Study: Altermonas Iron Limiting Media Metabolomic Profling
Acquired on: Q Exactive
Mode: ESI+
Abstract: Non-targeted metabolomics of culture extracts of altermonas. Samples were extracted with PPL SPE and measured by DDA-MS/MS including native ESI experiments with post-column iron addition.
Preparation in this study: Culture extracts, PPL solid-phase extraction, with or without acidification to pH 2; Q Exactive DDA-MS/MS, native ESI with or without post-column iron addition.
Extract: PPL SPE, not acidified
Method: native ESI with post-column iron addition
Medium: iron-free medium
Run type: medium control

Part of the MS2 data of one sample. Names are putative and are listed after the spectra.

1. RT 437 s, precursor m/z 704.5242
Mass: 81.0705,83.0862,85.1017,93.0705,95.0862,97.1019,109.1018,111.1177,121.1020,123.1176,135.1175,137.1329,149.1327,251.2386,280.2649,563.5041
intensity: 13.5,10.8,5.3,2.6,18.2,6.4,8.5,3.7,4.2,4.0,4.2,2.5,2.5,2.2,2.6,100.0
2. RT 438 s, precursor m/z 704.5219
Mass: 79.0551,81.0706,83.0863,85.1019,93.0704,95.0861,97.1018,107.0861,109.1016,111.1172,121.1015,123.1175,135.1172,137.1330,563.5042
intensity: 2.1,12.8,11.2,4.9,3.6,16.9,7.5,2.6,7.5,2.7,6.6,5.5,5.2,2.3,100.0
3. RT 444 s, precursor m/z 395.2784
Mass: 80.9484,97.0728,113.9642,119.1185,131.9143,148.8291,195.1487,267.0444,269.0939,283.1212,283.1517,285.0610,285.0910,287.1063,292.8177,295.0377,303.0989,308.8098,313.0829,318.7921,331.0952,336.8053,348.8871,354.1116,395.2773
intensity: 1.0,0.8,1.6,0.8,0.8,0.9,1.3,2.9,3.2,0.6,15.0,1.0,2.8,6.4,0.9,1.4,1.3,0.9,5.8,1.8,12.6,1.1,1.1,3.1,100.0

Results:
1 (704.5242): Lipid: PE 33:1 (C38H74NO8P, [M+H]+). Only the total of carbons and double bonds is known.
2 (704.5219): Peaks explained: 563.5042 C36H67O4+, 95.0861 C7H11+, 83.0863 C6H11+, 81.0706 C6H9+. phosphatidylethanolamine; PE 33:1; C38H74NO8P; [M+H]+. Only the total of carbons and double bonds is known.
3 (395.2784): Not annotated.
